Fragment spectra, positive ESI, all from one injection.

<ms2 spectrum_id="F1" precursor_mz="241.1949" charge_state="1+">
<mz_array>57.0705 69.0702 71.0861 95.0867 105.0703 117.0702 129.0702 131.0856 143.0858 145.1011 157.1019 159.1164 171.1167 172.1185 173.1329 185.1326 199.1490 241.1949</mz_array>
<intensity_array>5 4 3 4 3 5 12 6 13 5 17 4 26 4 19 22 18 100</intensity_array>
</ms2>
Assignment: Ion formula C18H25+; adduct and structure open. RT = 6.6 min

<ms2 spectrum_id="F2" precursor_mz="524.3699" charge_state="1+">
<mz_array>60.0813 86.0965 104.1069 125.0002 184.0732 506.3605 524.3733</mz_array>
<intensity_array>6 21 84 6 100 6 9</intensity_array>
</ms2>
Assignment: LPC 18:0, C26H54NO7P, [M+H]+; lysophosphatidylcholine by its class-specific fragments. Branching and the place of the chain on the backbone are not determined. RT = 6.9 min

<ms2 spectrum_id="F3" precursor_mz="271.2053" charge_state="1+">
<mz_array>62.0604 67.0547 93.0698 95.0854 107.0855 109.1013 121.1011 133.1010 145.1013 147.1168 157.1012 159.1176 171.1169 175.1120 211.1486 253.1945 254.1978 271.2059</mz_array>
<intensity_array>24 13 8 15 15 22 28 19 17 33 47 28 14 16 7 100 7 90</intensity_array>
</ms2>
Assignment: Ion formula C19H27O+; adduct and structure open. Likely class: Steroids and steroid derivatives. RT = 6.5 min

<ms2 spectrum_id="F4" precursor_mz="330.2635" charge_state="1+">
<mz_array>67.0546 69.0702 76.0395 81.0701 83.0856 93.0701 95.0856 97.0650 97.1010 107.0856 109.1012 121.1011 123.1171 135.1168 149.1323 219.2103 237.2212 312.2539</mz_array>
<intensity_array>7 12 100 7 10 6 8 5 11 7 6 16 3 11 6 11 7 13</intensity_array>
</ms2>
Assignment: 3-hydroxyhexadecanoyl glycine, C18H35NO4, [M+H]+, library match (level 2). SMILES CCCCCCCCCCCCCC(O)CC(=O)NCC(=O)O Chain isomers are possible. RT = 6.5 min

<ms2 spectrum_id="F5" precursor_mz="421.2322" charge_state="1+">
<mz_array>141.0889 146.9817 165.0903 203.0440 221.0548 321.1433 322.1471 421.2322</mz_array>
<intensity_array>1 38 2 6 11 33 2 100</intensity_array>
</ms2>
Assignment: C18H39NaO7P+; most likely C18H39O7P as [M+Na]+. No structure assigned. Likely class: Organic phosphoric acids and derivatives. RT = 6.6 min.
Structure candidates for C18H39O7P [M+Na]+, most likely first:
- Tri(butoxyethyl)phosphate, CCCCOCCOP(=O)(OCCOCCCC)OCCOCCCC, p=0.17
- something else, p=0.83

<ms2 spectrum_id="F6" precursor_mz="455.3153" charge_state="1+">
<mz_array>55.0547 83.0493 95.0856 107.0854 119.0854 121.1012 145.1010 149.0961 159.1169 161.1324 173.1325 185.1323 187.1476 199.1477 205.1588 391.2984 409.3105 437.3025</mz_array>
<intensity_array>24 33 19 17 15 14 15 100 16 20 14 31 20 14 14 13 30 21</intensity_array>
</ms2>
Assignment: C29H43O4+; most likely C29H42O4 as [M+H]+. No structure assigned. RT = 6.5 min

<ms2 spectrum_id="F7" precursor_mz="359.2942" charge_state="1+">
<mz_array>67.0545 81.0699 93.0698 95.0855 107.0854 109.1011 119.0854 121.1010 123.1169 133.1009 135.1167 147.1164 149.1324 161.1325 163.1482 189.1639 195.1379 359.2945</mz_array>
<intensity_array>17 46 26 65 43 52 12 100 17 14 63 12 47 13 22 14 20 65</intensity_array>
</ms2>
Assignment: C24H40O3, seen as [M+H-H2O]+. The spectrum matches Lithocholic acid, CC(CCC(=O)O)C1CCC2C3CCC4CC(O)CCC4(C)C3CCC12C (MSI level 2). Stereochemistry is not determined. (Lipids and lipid-like molecules > Steroids and steroid derivatives). RT = 6.6 min

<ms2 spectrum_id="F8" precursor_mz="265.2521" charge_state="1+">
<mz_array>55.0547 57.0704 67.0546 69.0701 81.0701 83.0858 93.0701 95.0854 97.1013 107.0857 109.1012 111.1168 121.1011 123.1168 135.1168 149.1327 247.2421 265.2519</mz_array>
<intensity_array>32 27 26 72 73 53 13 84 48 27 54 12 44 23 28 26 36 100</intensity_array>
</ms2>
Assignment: Lipid FA 18:1 (C18H34O2, [M+H-H2O]+), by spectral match. Belongs to fatty acid. RT = 6.9 min

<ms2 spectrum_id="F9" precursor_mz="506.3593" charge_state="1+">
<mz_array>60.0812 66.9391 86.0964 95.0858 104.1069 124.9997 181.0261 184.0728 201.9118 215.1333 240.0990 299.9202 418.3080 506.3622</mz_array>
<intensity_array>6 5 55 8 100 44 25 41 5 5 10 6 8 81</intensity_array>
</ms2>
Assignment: C26H53NO6P+; most likely C26H52NO6P as [M+H]+. No structure assigned. RT = 6.6 min

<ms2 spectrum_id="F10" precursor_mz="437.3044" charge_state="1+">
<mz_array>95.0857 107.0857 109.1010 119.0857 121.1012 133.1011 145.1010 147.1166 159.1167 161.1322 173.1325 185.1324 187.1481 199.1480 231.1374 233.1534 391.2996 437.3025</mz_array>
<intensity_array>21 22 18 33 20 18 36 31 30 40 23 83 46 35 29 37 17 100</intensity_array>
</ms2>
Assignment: Ion formula C29H41O3+; adduct and structure open. May be an in-source fragment of F6. RT = 6.5 min

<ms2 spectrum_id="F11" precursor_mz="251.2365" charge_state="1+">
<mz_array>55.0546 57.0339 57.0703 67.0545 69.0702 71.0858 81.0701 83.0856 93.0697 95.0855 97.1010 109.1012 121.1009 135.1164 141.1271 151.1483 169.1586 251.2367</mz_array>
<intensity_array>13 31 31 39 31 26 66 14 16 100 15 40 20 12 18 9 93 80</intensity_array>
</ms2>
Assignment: Ion formula C17H31O+; adduct and structure open. RT = 6.9 min

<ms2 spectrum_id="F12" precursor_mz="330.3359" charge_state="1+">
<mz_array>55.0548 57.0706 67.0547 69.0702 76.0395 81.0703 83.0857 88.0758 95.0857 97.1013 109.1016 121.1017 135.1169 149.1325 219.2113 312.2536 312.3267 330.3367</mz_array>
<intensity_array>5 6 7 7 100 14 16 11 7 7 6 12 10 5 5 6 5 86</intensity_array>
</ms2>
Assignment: Ion formula C20H44NO2+; adduct and structure open. RT = 6.4 min

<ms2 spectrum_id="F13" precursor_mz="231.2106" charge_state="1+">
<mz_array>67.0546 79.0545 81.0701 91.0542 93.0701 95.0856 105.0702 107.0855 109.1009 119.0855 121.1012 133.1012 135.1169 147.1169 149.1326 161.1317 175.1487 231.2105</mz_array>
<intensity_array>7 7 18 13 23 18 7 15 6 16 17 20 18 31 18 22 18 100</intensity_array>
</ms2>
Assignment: Ion formula C17H27+; adduct and structure open. RT = 6.6 min

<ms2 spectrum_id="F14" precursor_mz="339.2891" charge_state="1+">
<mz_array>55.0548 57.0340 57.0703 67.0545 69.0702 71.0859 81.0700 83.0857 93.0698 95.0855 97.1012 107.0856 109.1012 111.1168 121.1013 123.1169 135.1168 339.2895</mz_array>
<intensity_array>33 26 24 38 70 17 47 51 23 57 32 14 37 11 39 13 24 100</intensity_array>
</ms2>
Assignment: C21H39O3+; most likely C21H40O4 as [M+H-H2O]+. No structure assigned. Likely class: Glycerolipids. RT = 6.6 min

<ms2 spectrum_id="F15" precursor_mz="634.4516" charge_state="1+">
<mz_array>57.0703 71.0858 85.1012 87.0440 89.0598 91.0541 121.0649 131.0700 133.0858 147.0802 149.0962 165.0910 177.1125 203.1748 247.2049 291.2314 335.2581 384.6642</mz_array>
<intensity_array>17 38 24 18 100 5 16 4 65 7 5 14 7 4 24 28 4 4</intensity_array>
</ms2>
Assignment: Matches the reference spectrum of Nonoxynol-9. Formula C33H60O10, ion [M+NH4]+, structure C(CC)CCCCCCc1ccc(OCCOCCOCCOCCOCCOCCOCCOCCOCCO)cc1. (Benzenoids / Phenol ethers). RT = 6.9 min

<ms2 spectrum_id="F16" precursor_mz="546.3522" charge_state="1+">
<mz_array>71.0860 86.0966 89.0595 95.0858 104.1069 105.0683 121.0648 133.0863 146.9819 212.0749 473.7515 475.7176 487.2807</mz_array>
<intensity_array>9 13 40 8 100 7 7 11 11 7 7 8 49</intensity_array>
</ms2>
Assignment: [M+Na]+ of C26H54NO7P. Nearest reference: LPC 18:0; the fit is partial. (lysophosphatidylcholine). RT = 6.9 min

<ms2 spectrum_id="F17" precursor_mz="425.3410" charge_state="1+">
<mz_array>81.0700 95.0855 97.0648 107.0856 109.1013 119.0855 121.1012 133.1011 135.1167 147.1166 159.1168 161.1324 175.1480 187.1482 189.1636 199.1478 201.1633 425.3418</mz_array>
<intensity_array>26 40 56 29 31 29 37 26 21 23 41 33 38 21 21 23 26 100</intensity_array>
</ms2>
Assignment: Ion formula C29H45O2+; adduct and structure open. RT = 6.4 min

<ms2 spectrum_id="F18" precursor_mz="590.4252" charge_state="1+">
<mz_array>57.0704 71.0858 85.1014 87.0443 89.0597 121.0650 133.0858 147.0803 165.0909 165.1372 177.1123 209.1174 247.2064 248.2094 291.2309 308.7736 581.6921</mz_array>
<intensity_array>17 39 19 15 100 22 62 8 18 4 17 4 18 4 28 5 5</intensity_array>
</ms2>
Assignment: C31H60NO9+; most likely C31H56O9 as [M+NH4]+. No structure assigned. Likely class: Phenol ethers. RT = 6.9 min.
Structure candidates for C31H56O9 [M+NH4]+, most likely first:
- CCCCCCCCCc1ccc(OCCOCCOCCOCCOCCOCCOCCOCCO)cc1, p=0.42
- CCCCCCC(C)(C)c1ccc(OCCOCCOCCOCCOCCOCCOCCOCCO)cc1, p=0.07
- CCC(C)CCC(CC)c1ccc(OCCOCCOCCOCCOCCOCCOCCOCCO)cc1, p=0.03
- something else, p=0.48

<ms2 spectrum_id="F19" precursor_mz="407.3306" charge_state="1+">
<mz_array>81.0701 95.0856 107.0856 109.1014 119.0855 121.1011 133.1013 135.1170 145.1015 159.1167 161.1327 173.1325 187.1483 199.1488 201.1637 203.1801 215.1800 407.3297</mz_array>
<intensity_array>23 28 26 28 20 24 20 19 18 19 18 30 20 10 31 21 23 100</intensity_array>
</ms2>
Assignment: Ion formula C29H43O+; adduct and structure open. RT = 6.8 min

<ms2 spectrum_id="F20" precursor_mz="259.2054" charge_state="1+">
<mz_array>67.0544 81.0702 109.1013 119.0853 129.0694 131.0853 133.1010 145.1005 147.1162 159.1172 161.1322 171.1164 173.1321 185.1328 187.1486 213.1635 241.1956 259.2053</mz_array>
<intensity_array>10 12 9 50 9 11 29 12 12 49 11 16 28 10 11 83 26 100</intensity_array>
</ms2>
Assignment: Ion formula C18H27O+; adduct and structure open. RT = 6.5 min

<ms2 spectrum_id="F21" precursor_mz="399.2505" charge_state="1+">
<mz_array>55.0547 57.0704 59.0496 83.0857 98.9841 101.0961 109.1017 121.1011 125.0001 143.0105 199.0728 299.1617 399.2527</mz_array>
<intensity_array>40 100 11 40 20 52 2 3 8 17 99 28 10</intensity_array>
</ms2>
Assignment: Best structure, with high confidence: Tri(butoxyethyl)phosphate, CCCCOCCOP(=O)(OCCOCCCC)OCCOCCCC (C18H39O7P, [M+H]+). Likely class: Organic phosphoric acids and derivatives. RT = 6.5 min.
Structure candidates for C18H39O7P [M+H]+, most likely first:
- Tri(butoxyethyl)phosphate, CCCCOCCOP(=O)(OCCOCCCC)OCCOCCCC, p=0.97
- something else, p=0.03

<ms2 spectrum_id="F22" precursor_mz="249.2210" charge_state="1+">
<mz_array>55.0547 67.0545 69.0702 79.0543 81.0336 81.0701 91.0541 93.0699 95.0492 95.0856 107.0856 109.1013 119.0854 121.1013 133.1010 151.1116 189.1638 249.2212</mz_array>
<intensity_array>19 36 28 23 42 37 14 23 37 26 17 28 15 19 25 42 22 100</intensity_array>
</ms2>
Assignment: Ion formula C17H29O+; adduct and structure open. RT = 6.6 min

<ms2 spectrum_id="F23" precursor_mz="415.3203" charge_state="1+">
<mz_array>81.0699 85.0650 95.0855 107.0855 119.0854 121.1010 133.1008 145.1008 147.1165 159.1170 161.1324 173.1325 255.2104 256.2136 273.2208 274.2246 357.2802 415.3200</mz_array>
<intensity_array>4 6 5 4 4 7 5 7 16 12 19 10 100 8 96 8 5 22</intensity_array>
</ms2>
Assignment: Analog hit: Tigogenin | CC1CCC2(OC1)OC1CC3C4CCC5CC(O)CCC5(C)C4CCC3(C)C1C2C | [M+H]+ | delta -2.0157 | -H2. 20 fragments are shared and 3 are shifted. So [M+H]+ of C27H42O3. Most simply two fewer hydrogens (one more ring or double bond), position undetermined. The formula is firmer than the structure. RT = 6.8 min

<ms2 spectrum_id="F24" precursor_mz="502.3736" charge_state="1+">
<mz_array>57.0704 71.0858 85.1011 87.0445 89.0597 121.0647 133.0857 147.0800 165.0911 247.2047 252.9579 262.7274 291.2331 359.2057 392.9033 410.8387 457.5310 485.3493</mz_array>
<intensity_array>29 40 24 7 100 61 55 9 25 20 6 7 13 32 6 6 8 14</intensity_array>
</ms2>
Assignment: Ion formula C27H52NO7+; adduct and structure open. Likely class: Benzene and substituted derivatives. RT = 6.9 min

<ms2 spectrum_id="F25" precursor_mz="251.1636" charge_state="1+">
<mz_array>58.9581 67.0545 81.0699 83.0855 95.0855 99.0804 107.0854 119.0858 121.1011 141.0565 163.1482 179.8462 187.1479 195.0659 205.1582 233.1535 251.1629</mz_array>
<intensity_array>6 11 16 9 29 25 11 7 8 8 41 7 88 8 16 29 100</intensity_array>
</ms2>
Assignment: C15H23O3+; most likely C15H22O3 as [M+H]+. No structure assigned. RT = 6.5 min

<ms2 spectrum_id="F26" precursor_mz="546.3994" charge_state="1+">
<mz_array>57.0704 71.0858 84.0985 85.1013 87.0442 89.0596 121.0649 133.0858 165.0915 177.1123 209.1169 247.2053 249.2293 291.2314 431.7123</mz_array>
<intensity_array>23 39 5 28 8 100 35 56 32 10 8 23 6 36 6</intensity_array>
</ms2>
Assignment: C29H56NO8+; most likely C29H52O8 as [M+NH4]+. No structure assigned. Likely class: Phenol ethers. RT = 6.9 min.
Structure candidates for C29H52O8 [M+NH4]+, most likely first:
- CCCCCCCCCc1ccc(OCCOCCOCCOCCOCCOCCOCCO)cc1, p=0.49
- CCCCCCC(C)(C)c1ccc(OCCOCCOCCOCCOCCOCCOCCO)cc1, p=0.06
- CCC(C)CCC(CC)c1ccc(OCCOCCOCCOCCOCCOCCOCCO)cc1, p=0.05
- CC(C)CCCCCCc1ccc(OCCOCCOCCOCCOCCOCCOCCO)cc1, p=0.03
- something else, p=0.37

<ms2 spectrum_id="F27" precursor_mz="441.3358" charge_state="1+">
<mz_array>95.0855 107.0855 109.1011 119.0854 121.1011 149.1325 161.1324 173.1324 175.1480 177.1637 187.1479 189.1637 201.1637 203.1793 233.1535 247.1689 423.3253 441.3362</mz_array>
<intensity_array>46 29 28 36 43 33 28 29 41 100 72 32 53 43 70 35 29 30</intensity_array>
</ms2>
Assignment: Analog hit: Betulonic acid | C=C(C)C1CCC2(C(=O)O)CCC3(C)C(CCC4C5(C)CCC(=O)C(C)(C)C5CCC43C)C12 | [M+H]+ | delta -14.0157 | -CH2. (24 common, 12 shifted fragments) That gives C29H44O3 ([M+H]+). Probably one CH2 fewer (demethylated form or lower homolog); the site is not known. The scaffold is a hypothesis. RT = 6.5 min

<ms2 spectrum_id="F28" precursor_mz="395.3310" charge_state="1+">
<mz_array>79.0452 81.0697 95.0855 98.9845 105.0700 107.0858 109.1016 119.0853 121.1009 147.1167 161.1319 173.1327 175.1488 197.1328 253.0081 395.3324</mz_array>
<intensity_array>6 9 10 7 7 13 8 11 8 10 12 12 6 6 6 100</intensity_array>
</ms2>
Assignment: Tentative composition C28H43O+. RT = 6.6 min

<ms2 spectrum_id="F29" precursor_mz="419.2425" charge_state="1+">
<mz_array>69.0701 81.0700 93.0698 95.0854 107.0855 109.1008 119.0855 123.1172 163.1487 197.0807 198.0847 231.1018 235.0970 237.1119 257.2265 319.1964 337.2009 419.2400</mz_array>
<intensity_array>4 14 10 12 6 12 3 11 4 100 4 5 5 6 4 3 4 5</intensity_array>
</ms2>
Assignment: Ion formula C24H35O6+; adduct and structure open. Likely class: Prenol lipids. RT = 6.7 min

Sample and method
Source: Mus musculus
Mass spectrometer: Q Exactive
Latitude and longitude as deposited: 42.06 N, 87.67 W
Time: necropsy
Material: stool
Strain: C57BL/6N
Extract: methanol-water (1:1)
Sleep: ad libitum
Treatment: MV
Method: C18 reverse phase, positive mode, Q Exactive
Title: ONR Primary - Stool
Tags: sleep, GNPS, ONR, Stool, Metabolomics
MassIVE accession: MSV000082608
